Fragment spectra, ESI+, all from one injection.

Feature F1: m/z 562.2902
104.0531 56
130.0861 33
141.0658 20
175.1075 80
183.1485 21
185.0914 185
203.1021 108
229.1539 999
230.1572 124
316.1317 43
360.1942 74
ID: Peaks explained: 229.1539 C11H21N2O3+, 185.0914 C8H13N2O3+. C24H44N5O8S+; most likely C24H43N5O8S as [M+H]+. No structure assigned. RT 262 s.

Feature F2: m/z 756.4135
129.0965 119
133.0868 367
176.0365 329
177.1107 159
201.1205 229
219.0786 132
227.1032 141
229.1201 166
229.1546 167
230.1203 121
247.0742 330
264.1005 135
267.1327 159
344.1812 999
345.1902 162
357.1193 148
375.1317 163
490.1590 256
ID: Fragment formulas: 230.1203 C9H14F2N5+, 227.1032 C11H11N6+, 219.0786 C9H8FN6+, 176.0365 C7H3FN5+. Formula C41H51F2N9O3 ([M+H]+), rings plus double bonds: 20. No structure assigned. RT 406 s.

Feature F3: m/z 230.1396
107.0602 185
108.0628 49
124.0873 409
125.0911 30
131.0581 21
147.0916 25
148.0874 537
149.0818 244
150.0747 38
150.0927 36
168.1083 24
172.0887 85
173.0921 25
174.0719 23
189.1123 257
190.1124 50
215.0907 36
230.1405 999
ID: Composition C12H16N5+; not identified further. This ion alone may not settle the call. RT 787 s.

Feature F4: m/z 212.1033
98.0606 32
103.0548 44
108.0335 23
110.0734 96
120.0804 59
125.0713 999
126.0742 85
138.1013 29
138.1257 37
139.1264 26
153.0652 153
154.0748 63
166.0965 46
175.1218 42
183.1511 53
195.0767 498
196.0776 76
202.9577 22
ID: Main product ions: 195.0767 C9H11N2O3+, 153.0652 C7H9N2O2+, 125.0713 C6H9N2O+, 120.0804 C8H10N+, 103.0548 C8H7+. C9H14N3O3+; most likely C9H13N3O3 as [M+H]+. No structure assigned. Class: Carboxylic acids and derivatives. RT 115 s.
Chance of each structure for C9H13N3O3 [M+H]+: NC(=O)CC1NC(=O)C2CCCN2C1=O (in silico): 0.06 | 2-amino-3-(4,6-dimethyl-2-oxopyrimidin-1-yl)propanoic acid, Cc1cc(C)n(CC(N)C(=O)O)c(=O)n1: 0.04 | other: 0.90

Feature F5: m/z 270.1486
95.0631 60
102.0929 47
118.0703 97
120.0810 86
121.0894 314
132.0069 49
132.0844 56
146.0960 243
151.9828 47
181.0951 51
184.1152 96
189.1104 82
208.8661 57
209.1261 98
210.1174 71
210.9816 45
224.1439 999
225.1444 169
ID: Fragments: 224.1439 C16H18N+, 146.0960 C10H12N+, 120.0810 C8H10N+. C17H20NO2+; most likely C17H19NO2 as [M+H]+. No structure assigned. RT 487 s.

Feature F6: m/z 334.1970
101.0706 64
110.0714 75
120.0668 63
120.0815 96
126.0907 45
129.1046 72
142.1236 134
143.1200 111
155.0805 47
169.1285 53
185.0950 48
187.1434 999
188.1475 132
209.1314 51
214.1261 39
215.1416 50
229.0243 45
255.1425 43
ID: C14H28N3O6+; most likely C14H27N3O6 as [M+H]+. No structure assigned. Class: Polypeptides. RT 129 s.
Chance of each structure for C14H27N3O6 [M+H]+: Leu-Thr-Thr, CC(C)CC(N)C(=O)NC(C(=O)NC(C(=O)O)C(C)O)C(C)O: 0.09 | Ile-Thr-Thr, CCC(C)C(N)C(=O)NC(C(=O)NC(C(=O)O)C(C)O)C(C)O: 0.04 | Thr-Ile-Thr, CCC(C)C(NC(=O)C(N)C(C)O)C(=O)NC(C(=O)O)C(C)O: 0.04 | other: 0.83

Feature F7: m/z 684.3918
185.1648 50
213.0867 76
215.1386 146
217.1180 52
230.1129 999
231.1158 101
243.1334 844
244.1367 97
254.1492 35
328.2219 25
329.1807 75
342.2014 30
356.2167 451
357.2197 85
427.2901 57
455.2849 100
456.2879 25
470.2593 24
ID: Fragments: 243.1334 C11H19N2O4+, 230.1129 C9H16N3O4+, 215.1386 C10H19N2O3+, 213.0867 C9H13N2O4+. C31H54N7O10+; most likely C31H53N7O10 as [M+H]+. No structure assigned. Class: Carboxylic acids and derivatives. RT 263 s.

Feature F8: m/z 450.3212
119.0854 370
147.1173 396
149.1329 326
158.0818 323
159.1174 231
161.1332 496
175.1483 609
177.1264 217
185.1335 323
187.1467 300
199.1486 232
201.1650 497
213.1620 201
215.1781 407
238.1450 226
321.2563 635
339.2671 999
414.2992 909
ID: Fragments: 414.2992 C26H40NO3+, 339.2671 C24H35O+, 321.2563 C24H33+, 201.1650 C15H21+, 175.1483 C13H19+, 161.1332 C12H17+. [M+H]+ of C26H43NO5: glycodeoxycholic acid, CC(CCC(=O)NCC(=O)O)C1CCC2C3CCC4CC(O)CCC4(C)C3CC(O)C12C, or an isomer much like it. Class: Steroids and steroid derivatives. RT 445 s.
Chance of each structure for C26H43NO5 [M+H]+: glycodeoxycholic acid, CC(CCC(=O)NCC(=O)O)C1CCC2C3CCC4CC(O)CCC4(C)C3CC(O)C12C: 0.46 | Glycoursodeoxycholic acid, CC(CCC(=O)NCC(=O)O)C1CCC2C3C(O)CC4CC(O)CCC4(C)C3CCC12C: 0.11 | Glycohyodeoxycholic acid, CC(CCC(=O)NCC(=O)O)C1CCC2C3CC(O)C4CC(O)CCC4(C)C3CCC12C: 0.05 | other: 0.38

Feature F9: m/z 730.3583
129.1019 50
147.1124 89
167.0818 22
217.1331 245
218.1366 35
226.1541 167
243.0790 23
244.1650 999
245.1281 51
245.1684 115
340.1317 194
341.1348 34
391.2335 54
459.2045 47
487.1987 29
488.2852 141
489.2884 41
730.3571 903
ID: Fragments: 245.1281 C14H17N2O2+, 244.1650 C11H22N3O3+, 217.1331 C13H17N2O+, 147.1124 C6H15N2O2+. C35H52N7O8S+; most likely C35H51N7O8S as [M+H]+. No structure assigned. RT 274 s.
Chance of each structure for C35H51N7O8S [M+H]+: CSCCC(NC(=O)C1CCC(=O)N1)C(=O)N1CCCC1C(=O)NC(Cc1ccccc1)C(=O)N1CCCC1C(=O)NC(CCCCN)C(=O)O (in silico): 0.23 | other: 0.77

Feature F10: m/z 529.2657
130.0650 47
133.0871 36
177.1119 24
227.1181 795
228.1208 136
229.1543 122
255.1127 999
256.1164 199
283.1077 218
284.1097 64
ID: Composition C27H37N4O7+; not identified further. This ion alone may not settle the call. RT 389 s.

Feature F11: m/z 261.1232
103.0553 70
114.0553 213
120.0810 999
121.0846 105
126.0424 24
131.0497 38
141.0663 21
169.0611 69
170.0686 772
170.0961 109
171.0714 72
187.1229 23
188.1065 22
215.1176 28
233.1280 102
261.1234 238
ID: Losses: CO (carbon monoxide) to 233.1280. Diagnostic: 120.0810 phenylalanine immonium. Level 3: C14H16N2O3 | [M+H]+ | cyclo(Phe-4-Hyp) or isomer | O=C1NC(Cc2ccccc2)C(=O)N2CC(O)CC12. Compound class: Organic acids and derivatives > Carboxylic acids and derivatives. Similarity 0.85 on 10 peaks. RT 284 s.

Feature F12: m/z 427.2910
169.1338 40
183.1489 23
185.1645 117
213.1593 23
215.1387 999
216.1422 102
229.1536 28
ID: Main product ions: 215.1387 C10H19N2O3+, 185.1645 C10H21N2O+. C21H39N4O5+; most likely C21H38N4O5 as [M+H]+. No structure assigned. Class: Polypeptides. RT 262 s.
Chance of each structure for C21H38N4O5 [M+H]+: CC(C)CC(NC(=O)C(N)C(C)C)C(=O)N1CCCC1C(=O)NC(C(=O)O)C(C)C: 0.30 | CCC(C)C(NC(=O)C(N)C(C)C)C(=O)N1CCCC1C(=O)NC(C(=O)O)C(C)C (in silico): 0.06 | CC(C)CC(N)C(=O)NC(C(=O)N1CCCC1C(=O)NC(C(=O)O)C(C)C)C(C)C (in silico): 0.03 | CCC(C)C(N)C(=O)NC(C(=O)N1CCCC1C(=O)NC(C(=O)O)C(C)C)C(C)C (in silico): 0.03 | other: 0.58

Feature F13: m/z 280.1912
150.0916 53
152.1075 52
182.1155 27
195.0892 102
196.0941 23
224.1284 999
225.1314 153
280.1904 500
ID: Fragment formulas: 224.1284 C12H18NO3+, 152.1075 C9H14NO+, 150.0916 C9H12NO+. C16H26NO3+; most likely C16H25NO3 as [M+H]+. No structure assigned. RT 518 s.

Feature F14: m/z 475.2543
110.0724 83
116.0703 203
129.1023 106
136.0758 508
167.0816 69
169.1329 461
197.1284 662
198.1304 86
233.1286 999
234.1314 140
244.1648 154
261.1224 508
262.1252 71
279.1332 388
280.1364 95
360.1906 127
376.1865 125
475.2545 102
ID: Fragment formulas: 261.1224 C14H17N2O3+, 233.1286 C13H17N2O2+, 197.1284 C10H17N2O2+, 136.0758 C8H10NO+. C24H35N4O6+; most likely C24H34N4O6 as [M+H]+. No structure assigned. Class: Polypeptides. RT 246 s.
Chance of each structure for C24H34N4O6 [M+H]+: CC(C)C(N)C(=O)N1CCCC1C(=O)NC(Cc1ccc(O)cc1)C(=O)N1CCCC1C(=O)O (in silico): 0.19 | other: 0.81

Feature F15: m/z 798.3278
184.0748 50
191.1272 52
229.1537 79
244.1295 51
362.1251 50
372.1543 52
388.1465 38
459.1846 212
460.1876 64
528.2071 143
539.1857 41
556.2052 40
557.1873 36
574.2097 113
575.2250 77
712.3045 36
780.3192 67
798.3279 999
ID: C35H49N7NaO13+; most likely C35H49N7O13 as [M+Na]+. No structure assigned. Class: Polypeptides. This ion alone may not settle the call. RT 471 s.

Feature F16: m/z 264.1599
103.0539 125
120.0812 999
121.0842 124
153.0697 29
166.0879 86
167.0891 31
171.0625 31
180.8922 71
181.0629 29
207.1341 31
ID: Marker ions: 120.0812 phenylalanine immonium. Putatively Phe-C6:0 (C15H21NO3, [M+H]+): c1cccc(CC(NC(=O)CCCCC)C(=O)O)c1. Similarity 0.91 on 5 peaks. RT 459 s.

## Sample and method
Species: Cutibacterium acnes
MS platform: maXis
This injection: treatment: monoculture; strain: KPA171202; medium: BHI with XAD16; material: culture XAD16 extract; method: C18 reversed phase, maXis Q-TOF, ESI positive; extract: methanol-water (4:1); setting: anaerobic
Project: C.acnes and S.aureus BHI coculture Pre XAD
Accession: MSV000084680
